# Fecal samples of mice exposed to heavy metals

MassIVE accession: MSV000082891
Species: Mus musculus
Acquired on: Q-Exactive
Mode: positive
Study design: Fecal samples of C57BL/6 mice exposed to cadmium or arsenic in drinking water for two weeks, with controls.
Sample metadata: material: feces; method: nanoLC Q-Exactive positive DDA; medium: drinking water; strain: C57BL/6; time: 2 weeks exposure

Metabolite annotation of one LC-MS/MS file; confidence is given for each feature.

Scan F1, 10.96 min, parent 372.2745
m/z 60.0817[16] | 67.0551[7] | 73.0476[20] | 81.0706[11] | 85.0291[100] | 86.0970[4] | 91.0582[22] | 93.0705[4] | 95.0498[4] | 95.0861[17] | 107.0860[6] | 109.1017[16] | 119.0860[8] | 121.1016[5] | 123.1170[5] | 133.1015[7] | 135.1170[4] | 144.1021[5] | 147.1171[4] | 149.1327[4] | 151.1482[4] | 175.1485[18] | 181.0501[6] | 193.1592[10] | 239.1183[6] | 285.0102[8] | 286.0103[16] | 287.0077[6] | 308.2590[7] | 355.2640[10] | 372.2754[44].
Level 3: CAR 13:1;O | C20H37NO5 | [M+H]+.
Peaks:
372.2754: C20H38NO5+ precursor
308.2590: C19H34NO2+ loss of CH2O2 + H2O
193.1592: C13H21O+ loss of C7H17NO4
181.0501: C9H9O4+ loss of C11H29NO
175.1485: C13H19+ loss of C7H19NO5
151.1482: C11H19+
149.1327: C11H17+
147.1171: C11H15+
144.1021: C7H14NO2+
135.1170: C10H15+
133.1015: C10H13+
123.1170: C9H15+
121.1016: C9H13+
119.0860: C9H11+
109.1017: C8H13+
107.0860: C8H11+
95.0861: C7H11+
95.0498: C6H7O+
93.0705: C7H9+
86.0970: C5H12N+
85.0291: C4H5O2+
81.0706: C6H9+
67.0551: C5H7+
60.0817: C3H10N+

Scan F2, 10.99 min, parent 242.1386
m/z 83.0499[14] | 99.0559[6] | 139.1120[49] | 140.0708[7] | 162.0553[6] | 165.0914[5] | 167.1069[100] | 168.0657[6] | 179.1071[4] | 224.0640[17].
Best ion formula, uncertain: C12H20NO4+. Class: Carboxylic acids and derivatives. Confidence 0.89.
Peaks:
179.1071: C11H15O2+ loss of CH5NO2
168.0657: C8H10NO3+ loss of C4H10O
167.1069: C10H15O2+ loss of C2H5NO2
165.0914: C10H13O2+ loss of C2H7NO2
162.0553: C9H8NO2+ loss of C3H12O2
140.0708: C7H10NO2+ loss of C5H10O2
139.1120: C9H15O+ loss of C3H5NO3
83.0499: C5H7O+ loss of C7H13NO3

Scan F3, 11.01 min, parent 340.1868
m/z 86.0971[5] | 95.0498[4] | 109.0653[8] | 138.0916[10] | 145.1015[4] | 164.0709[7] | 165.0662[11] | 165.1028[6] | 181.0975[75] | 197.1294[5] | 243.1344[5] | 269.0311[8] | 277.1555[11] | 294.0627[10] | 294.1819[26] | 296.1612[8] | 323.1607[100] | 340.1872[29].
Ion formula C16H26N3O5+; adduct and structure open. Confidence 0.99.
Peaks:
340.1872: C16H26N3O5+ precursor
323.1607: C16H23N2O5+ loss of NH3
296.1612: C14H22N3O4+ loss of C2H4O
294.1819: C15H24N3O3+ loss of CH2O2
277.1555: C15H21N2O3+ loss of CH5NO2
243.1344: C11H19N2O4+ loss of C5H7NO
197.1294: C10H17N2O2+ loss of C6H9NO3
181.0975: C9H13N2O2+ loss of C7H13NO3
165.1028: C9H13N2O+ loss of C7H13NO4
165.0662: C8H9N2O2+ loss of C8H17NO3
164.0709: C9H10NO2+ loss of C7H16N2O3
145.1015: C11H13+ loss of C5H13N3O5
138.0916: C8H12NO+
109.0653: C7H9O+
95.0498: C6H7O+
86.0971: C5H12N+

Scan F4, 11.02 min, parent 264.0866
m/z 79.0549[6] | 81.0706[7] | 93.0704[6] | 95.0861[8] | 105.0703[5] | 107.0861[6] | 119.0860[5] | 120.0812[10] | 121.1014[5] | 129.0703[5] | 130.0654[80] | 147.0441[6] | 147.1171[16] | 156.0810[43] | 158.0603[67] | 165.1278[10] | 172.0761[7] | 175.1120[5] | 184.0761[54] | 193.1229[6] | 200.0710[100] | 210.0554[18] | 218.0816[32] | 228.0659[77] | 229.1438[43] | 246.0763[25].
Formula C13H13NO5 ([M+H]+), rings plus double bonds: 8. No structure assigned.
Peaks:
246.0763: C13H12NO4+ loss of H2O
228.0659: C13H10NO3+ loss of 2 H2O
218.0816: C12H12NO3+ loss of CH2O2
210.0554: C13H8NO2+ loss of 3 H2O
200.0710: C12H10NO2+ loss of CH2O2 + H2O
184.0761: C12H10NO+ loss of CH4O4
172.0761: C11H10NO+ loss of C2H4O4
158.0603: C10H8NO+ loss of C3H6O4
156.0810: C11H10N+ loss of C2H4O5
147.0441: C9H7O2+ loss of C4H7NO3
130.0654: C9H8N+ loss of C4H6O5
129.0703: C10H9+ loss of C3H5NO5
120.0812: C8H10N+ loss of C5H4O5
119.0860: C9H11+ loss of C4H3NO5
107.0861: C8H11+ loss of C5H3NO5
105.0703: C8H9+ loss of C5H5NO5
95.0861: C7H11+ loss of C6H3NO5
93.0704: C7H9+ loss of C6H5NO5
81.0706: C6H9+ loss of C7H5NO5
79.0549: C6H7+ loss of C7H7NO5

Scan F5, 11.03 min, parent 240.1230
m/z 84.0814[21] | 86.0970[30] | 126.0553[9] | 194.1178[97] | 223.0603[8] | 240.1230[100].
Ion C12H18NO4+, likely [M+H]+ of C12H17NO4; structure open. Class: Carboxylic acids and derivatives. Confidence 0.86.
Peaks:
240.1230: C12H18NO4+ precursor
194.1178: C11H16NO2+ loss of CH2O2
126.0553: C6H8NO2+ loss of C6H10O2
86.0970: C5H12N+ loss of C7H6O4
84.0814: C5H10N+ loss of C7H8O4

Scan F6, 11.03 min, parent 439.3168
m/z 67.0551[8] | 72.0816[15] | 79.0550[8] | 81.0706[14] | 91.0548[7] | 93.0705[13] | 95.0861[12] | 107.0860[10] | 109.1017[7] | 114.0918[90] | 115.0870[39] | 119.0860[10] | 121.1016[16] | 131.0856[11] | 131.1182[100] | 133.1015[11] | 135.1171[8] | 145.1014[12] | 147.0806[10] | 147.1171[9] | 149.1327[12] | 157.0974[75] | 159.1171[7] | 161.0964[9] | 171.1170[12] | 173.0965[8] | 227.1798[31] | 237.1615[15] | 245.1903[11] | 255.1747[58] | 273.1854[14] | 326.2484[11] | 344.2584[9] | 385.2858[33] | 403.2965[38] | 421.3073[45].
Ion C24H43N2O5+, likely [M+H]+ of C24H42N2O5; structure open. Confidence 0.87.
Peaks:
421.3073: C24H41N2O4+ loss of H2O
403.2965: C24H39N2O3+ loss of 2 H2O
385.2858: C24H37N2O2+ loss of 3 H2O
344.2584: C22H34NO2+ loss of C2H9NO3
326.2484: C22H32NO+ loss of C2H11NO4
245.1903: C17H25O+ loss of C7H18N2O4
237.1615: C13H21N2O2+
227.1798: C17H23+
173.0965: C12H13O+
171.1170: C13H15+
161.0964: C11H13O+
159.1171: C12H15+
157.0974: C7H13N2O2+
149.1327: C11H17+
147.1171: C11H15+
147.0806: C10H11O+
145.1014: C11H13+
135.1171: C10H15+
133.1015: C10H13+
131.1182: C6H15N2O+
131.0856: C10H11+
121.1016: C9H13+
119.0860: C9H11+
115.0870: C5H11N2O+
114.0918: C6H12NO+
109.1017: C8H13+
107.0860: C8H11+
95.0861: C7H11+
93.0705: C7H9+
91.0548: C7H7+
81.0706: C6H9+
79.0550: C6H7+
72.0816: C4H10N+
67.0551: C5H7+

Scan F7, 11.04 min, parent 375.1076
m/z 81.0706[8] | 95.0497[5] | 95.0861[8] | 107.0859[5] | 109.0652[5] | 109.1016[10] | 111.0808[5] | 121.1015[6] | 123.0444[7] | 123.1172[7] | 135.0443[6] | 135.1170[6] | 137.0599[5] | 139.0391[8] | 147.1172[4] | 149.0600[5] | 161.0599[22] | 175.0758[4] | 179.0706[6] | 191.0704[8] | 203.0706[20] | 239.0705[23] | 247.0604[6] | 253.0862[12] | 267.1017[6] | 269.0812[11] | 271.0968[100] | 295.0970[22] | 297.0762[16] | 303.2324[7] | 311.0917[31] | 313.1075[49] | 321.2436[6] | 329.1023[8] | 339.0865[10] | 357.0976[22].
Ion C19H19O8+, likely [M+H]+ of C19H18O8; structure open. Confidence 0.89.
Peaks:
357.0976: C19H17O7+ loss of H2O
339.0865: C19H15O6+ loss of 2 H2O
329.1023: C18H17O6+ loss of CH2O2
313.1075: C18H17O5+ loss of CH2O3
311.0917: C18H15O5+ loss of CH2O2 + H2O
297.0762: C17H13O5+ loss of C2H6O3
295.0970: C18H15O4+ loss of CH4O4
271.0968: C16H15O4+ loss of C3H4O4
269.0812: C16H13O4+ loss of C3H6O4
267.1017: C17H15O3+ loss of C2H4O5
253.0862: C16H13O3+ loss of C3H6O5
247.0604: C13H11O5+ loss of C6H8O3
239.0705: C15H11O3+ loss of C4H8O5
203.0706: C12H11O3+ loss of C7H8O5
191.0704: C11H11O3+ loss of C8H8O5
179.0706: C10H11O3+ loss of C9H8O5
175.0758: C11H11O2+
161.0599: C10H9O2+
149.0600: C9H9O2+
147.1172: C11H15+
139.0391: C7H7O3+
137.0599: C8H9O2+
135.0443: C8H7O2+
123.0444: C7H7O2+
121.1015: C9H13+
111.0808: C7H11O+
109.1016: C8H13+
109.0652: C7H9O+
107.0859: C8H11+
95.0861: C7H11+
95.0497: C6H7O+
81.0706: C6H9+

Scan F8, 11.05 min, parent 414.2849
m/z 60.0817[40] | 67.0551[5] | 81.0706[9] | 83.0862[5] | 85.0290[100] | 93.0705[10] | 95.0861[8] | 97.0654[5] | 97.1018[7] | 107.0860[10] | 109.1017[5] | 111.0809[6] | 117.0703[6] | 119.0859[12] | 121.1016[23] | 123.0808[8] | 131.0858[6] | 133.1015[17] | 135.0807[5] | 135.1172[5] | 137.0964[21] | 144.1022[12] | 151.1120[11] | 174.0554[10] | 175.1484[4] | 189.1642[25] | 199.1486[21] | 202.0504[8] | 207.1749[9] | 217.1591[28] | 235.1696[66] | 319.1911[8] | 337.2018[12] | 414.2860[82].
acylcarnitine; CAR 15:2;O2; C22H39NO6; [M+H]+.
Peaks:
414.2860: C22H40NO6+ precursor
337.2018: C19H29O5+ loss of C3H11NO
319.1911: C19H27O4+ loss of C3H13NO2
235.1696: C15H23O2+ loss of C7H17NO4
217.1591: C15H21O+ loss of C7H19NO5
207.1749: C14H23O+
199.1486: C15H19+
189.1642: C14H21+
175.1484: C13H19+
174.0554: C10H8NO2+
151.1120: C10H15O+
144.1022: C7H14NO2+
137.0964: C9H13O+
135.1172: C10H15+
135.0807: C9H11O+
133.1015: C10H13+
131.0858: C10H11+
123.0808: C8H11O+
121.1016: C9H13+
119.0859: C9H11+
117.0703: C9H9+
111.0809: C7H11O+
109.1017: C8H13+
107.0860: C8H11+
97.1018: C7H13+
97.0654: C6H9O+
95.0861: C7H11+
93.0705: C7H9+
85.0290: C4H5O2+
83.0862: C6H11+
81.0706: C6H9+
67.0551: C5H7+
60.0817: C3H10N+

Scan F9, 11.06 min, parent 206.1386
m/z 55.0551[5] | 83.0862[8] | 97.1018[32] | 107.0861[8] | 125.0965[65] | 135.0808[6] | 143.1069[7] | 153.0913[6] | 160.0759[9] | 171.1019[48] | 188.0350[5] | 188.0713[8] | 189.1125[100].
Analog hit: Ambrosic acid | C=C(C(=O)O)C1CC2(C)C(=O)CCC23OC1CC3C | [M+NH4]+ | delta -76.0313 | -C6H4. Formula C9H16O4, [M+NH4]+. The formula is firmer than the structure.
Peaks:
189.1125: C9H17O4+ loss of NH3
171.1019: C9H15O3+ loss of H2O + NH3
153.0913: C9H13O2+ loss of 2 H2O + NH3
143.1069: C8H15O2+ loss of CH5NO2
135.0808: C9H11O+ loss of H9NO3
125.0965: C8H13O+ loss of CH7NO3
107.0861: C8H11+ loss of CH9NO4
97.1018: C7H13+ loss of C2H7NO4
83.0862: C6H11+ loss of C3H9NO4
55.0551: C4H7+ loss of C5H13NO4

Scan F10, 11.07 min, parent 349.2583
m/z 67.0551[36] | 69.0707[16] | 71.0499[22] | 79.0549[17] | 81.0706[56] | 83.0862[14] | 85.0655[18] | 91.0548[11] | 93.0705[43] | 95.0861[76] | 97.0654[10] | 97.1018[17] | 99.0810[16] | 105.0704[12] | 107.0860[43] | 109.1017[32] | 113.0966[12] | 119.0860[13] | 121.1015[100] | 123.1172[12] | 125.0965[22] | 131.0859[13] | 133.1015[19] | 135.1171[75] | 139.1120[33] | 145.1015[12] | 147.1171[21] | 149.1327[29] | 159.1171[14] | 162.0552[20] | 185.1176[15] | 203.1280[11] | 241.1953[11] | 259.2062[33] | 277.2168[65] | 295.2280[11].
Ion C18H37O6+, likely [M+H]+ of C18H36O6; structure open. Class: Fatty Acyls. Confidence 0.97.
Candidates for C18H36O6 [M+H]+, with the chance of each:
9,10,12,13-Tetrahydroxyoctadecanoic acid, CCCCCC(O)C(O)CC(O)C(O)CCCCCCCC(=O)O (19%)
O=C(O)CCCCCCCC(O)CCC(O)C(O)CCCCCO (in silico) (5%)
something else (76%)
Peaks:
295.2280: C18H31O3+ loss of 3 H2O
277.2168: C18H29O2+ loss of H8O4
259.2062: C18H27O+ loss of H10O5
203.1280: C10H19O4+ loss of C8H18O2
185.1176: C10H17O3+ loss of C8H20O3
159.1171: C12H15+ loss of C6H22O6
149.1327: C11H17+
147.1171: C11H15+
145.1015: C11H13+
139.1120: C9H15O+
135.1171: C10H15+
133.1015: C10H13+
131.0859: C10H11+
125.0965: C8H13O+
123.1172: C9H15+
121.1015: C9H13+
119.0860: C9H11+
113.0966: C7H13O+
109.1017: C8H13+
107.0860: C8H11+
105.0704: C8H9+
99.0810: C6H11O+
97.1018: C7H13+
97.0654: C6H9O+
95.0861: C7H11+
93.0705: C7H9+
91.0548: C7H7+
85.0655: C5H9O+
83.0862: C6H11+
81.0706: C6H9+
79.0549: C6H7+
71.0499: C4H7O+
69.0707: C5H9+
67.0551: C5H7+

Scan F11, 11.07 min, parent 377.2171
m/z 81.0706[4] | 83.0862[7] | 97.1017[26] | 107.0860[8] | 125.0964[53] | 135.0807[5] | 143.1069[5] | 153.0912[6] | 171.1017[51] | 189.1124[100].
Ion formula C18H33O8+; adduct and structure open. Class: Fatty Acyls. Confidence 1.00.
Peaks:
189.1124: C9H17O4+ loss of C9H16O4
171.1017: C9H15O3+
153.0912: C9H13O2+
143.1069: C8H15O2+
135.0807: C9H11O+
125.0964: C8H13O+
107.0860: C8H11+
97.1017: C7H13+
83.0862: C6H11+
81.0706: C6H9+

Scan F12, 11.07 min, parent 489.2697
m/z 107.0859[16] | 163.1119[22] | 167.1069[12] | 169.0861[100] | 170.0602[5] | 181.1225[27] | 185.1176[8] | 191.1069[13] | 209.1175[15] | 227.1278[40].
Ion formula C24H41O10+; adduct and structure open. Confidence 0.99.
Peaks:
227.1278: C12H19O4+
209.1175: C12H17O3+
191.1069: C12H15O2+
185.1176: C10H17O3+
181.1225: C11H17O2+
169.0861: C9H13O3+
167.1069: C10H15O2+
163.1119: C11H15O+
107.0859: C8H11+

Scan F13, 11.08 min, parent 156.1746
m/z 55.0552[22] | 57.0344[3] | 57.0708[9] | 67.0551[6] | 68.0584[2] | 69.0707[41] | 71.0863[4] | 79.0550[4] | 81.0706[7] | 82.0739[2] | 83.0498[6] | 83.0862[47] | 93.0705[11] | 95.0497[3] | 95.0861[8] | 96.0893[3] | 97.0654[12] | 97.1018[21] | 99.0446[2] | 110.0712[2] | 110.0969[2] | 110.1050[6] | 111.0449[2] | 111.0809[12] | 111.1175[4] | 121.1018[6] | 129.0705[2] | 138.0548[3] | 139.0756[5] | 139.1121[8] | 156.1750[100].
Ion formula C10H22N+; adduct and structure open. Class: Organonitrogen compounds. Confidence 1.00.
Peaks:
156.1750: C10H22N+ precursor
111.1175: C8H15+ loss of C2H7N
97.1018: C7H13+ loss of C3H9N
83.0862: C6H11+ loss of C4H11N
81.0706: C6H9+ loss of C4H13N
71.0863: C5H11+ loss of C5H11N
69.0707: C5H9+ loss of C5H13N
67.0551: C5H7+ loss of C5H15N
57.0708: C4H9+ loss of C6H13N
55.0552: C4H7+ loss of C6H15N

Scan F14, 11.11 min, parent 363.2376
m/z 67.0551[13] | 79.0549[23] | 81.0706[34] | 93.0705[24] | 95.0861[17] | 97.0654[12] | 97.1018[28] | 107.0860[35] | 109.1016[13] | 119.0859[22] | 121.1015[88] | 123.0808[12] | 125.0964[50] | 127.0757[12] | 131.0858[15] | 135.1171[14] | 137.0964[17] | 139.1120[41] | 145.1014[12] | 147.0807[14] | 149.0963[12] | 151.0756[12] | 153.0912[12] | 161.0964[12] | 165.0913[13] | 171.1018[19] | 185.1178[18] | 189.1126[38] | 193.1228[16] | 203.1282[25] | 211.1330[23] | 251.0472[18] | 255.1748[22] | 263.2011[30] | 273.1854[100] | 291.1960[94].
Ion C18H35O7+, likely [M+H]+ of C18H34O7; structure open. Confidence 0.98.
Peaks:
291.1960: C18H27O3+ loss of H8O4
273.1854: C18H25O2+ loss of H10O5
263.2011: C17H27O2+ loss of CH8O5
203.1282: C10H19O4+ loss of C8H16O3
193.1228: C12H17O2+ loss of C6H18O5
189.1126: C9H17O4+ loss of C9H18O3
185.1178: C10H17O3+ loss of C8H18O4
171.1018: C9H15O3+ loss of C9H20O4
165.0913: C10H13O2+ loss of C8H22O5
161.0964: C11H13O+
153.0912: C9H13O2+
151.0756: C9H11O2+
149.0963: C10H13O+
147.0807: C10H11O+
145.1014: C11H13+
139.1120: C9H15O+
137.0964: C9H13O+
135.1171: C10H15+
131.0858: C10H11+
127.0757: C7H11O2+
125.0964: C8H13O+
123.0808: C8H11O+
121.1015: C9H13+
119.0859: C9H11+
109.1016: C8H13+
107.0860: C8H11+
97.1018: C7H13+
97.0654: C6H9O+
95.0861: C7H11+
93.0705: C7H9+
81.0706: C6H9+
79.0549: C6H7+
67.0551: C5H7+

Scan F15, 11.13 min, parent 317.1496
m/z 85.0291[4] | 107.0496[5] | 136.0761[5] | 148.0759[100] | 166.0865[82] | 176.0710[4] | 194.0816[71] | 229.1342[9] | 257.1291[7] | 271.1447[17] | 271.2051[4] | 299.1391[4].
Ion formula C17H21N2O4+; adduct and structure open. Confidence 0.99.
Peaks:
299.1391: C17H19N2O3+ loss of H2O
271.1447: C16H19N2O2+ loss of CH2O2
257.1291: C15H17N2O2+ loss of C2H4O2
229.1342: C14H17N2O+ loss of C3H4O3
194.0816: C10H12NO3+ loss of C7H9NO
176.0710: C10H10NO2+ loss of C7H11NO2
166.0865: C9H12NO2+ loss of C8H9NO2
148.0759: C9H10NO+ loss of C8H11NO3
136.0761: C8H10NO+ loss of C9H11NO3
107.0496: C7H7O+
85.0291: C4H5O2+

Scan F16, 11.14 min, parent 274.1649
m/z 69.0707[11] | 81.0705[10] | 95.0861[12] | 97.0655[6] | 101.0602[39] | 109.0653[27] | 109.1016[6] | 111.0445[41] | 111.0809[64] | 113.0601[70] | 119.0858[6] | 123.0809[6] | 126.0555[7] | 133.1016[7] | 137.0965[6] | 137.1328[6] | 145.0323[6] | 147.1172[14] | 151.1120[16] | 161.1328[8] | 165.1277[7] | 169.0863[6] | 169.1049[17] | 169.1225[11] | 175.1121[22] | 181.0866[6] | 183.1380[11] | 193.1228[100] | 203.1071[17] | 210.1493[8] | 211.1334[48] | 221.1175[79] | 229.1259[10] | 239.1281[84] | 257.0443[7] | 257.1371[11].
Ion formula C13H24NO5+; adduct and structure open. Confidence 1.00.
Peaks:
239.1281: C13H19O4+ loss of H2O + NH3
221.1175: C13H17O3+ loss of 2 H2O + NH3
211.1334: C12H19O3+ loss of CH5NO2
210.1493: C12H20NO2+ loss of CH2O2 + H2O
203.1071: C13H15O2+ loss of H9NO3
193.1228: C12H17O2+ loss of CH7NO3
183.1380: C11H19O2+ loss of C2H5NO3
181.0866: C10H13O3+ loss of C3H11NO2
175.1121: C12H15O+ loss of CH9NO4
169.1225: C10H17O2+ loss of C3H7NO3
169.0863: C9H13O3+ loss of C4H11NO2
165.1277: C11H17O+ loss of C2H7NO4
161.1328: C12H17+ loss of CH7NO5
151.1120: C10H15O+ loss of C3H9NO4
147.1172: C11H15+ loss of C2H9NO5
137.1328: C10H17+ loss of C3H7NO5
137.0965: C9H13O+ loss of C4H11NO4
133.1016: C10H13+ loss of C3H11NO5
123.0809: C8H11O+ loss of C5H13NO4
119.0858: C9H11+ loss of C4H13NO5
113.0601: C6H9O2+ loss of C7H15NO3
111.0809: C7H11O+ loss of C6H13NO4
111.0445: C6H7O2+ loss of C7H17NO3
109.1016: C8H13+ loss of C5H11NO5
109.0653: C7H9O+ loss of C6H15NO4
101.0602: C5H9O2+ loss of C8H15NO3
97.0655: C6H9O+ loss of C7H15NO4
95.0861: C7H11+ loss of C6H13NO5
81.0705: C6H9+ loss of C7H15NO5
69.0707: C5H9+

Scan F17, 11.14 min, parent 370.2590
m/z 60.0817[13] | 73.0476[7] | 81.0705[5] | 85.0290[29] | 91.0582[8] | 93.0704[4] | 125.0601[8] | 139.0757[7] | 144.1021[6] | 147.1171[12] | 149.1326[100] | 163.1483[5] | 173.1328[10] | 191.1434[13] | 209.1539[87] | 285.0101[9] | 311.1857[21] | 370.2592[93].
Ion C20H36NO5+, likely [M+H]+ of C20H35NO5; structure open. Class: Fatty Acyls. Confidence 0.83.
Peaks:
370.2592: C20H36NO5+ precursor
311.1857: C17H27O5+ loss of C3H9N
209.1539: C13H21O2+ loss of C7H15NO3
191.1434: C13H19O+ loss of C7H17NO4
173.1328: C13H17+ loss of C7H19NO5
163.1483: C12H19+
149.1326: C11H17+
147.1171: C11H15+
144.1021: C7H14NO2+
139.0757: C8H11O2+
125.0601: C7H9O2+
93.0704: C7H9+
85.0290: C4H5O2+
81.0705: C6H9+
60.0817: C3H10N+

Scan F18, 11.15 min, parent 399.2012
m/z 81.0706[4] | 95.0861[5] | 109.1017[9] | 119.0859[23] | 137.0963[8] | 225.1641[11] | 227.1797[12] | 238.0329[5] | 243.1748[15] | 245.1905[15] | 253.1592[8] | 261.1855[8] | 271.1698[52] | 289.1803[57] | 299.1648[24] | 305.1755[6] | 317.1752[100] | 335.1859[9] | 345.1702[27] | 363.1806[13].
Ion C20H31O8+, likely [M+H]+ of C20H30O8; structure open. Confidence 0.99.
Peaks:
363.1806: C20H27O6+ loss of 2 H2O
345.1702: C20H25O5+ loss of 3 H2O
335.1859: C19H27O5+ loss of CH2O2 + H2O
317.1752: C19H25O4+ loss of CH6O4
305.1755: C18H25O4+ loss of C2H6O4
299.1648: C19H23O3+ loss of CH8O5
289.1803: C18H25O3+ loss of C2H6O5
271.1698: C18H23O2+ loss of C2H8O6
261.1855: C17H25O2+ loss of C3H6O6
253.1592: C18H21O+ loss of C2H10O7
245.1905: C17H25O+ loss of C3H6O7
243.1748: C17H23O+ loss of C3H8O7
227.1797: C17H23+ loss of C3H8O8
225.1641: C17H21+ loss of C3H10O8
137.0963: C9H13O+
119.0859: C9H11+
109.1017: C8H13+
95.0861: C7H11+
81.0706: C6H9+
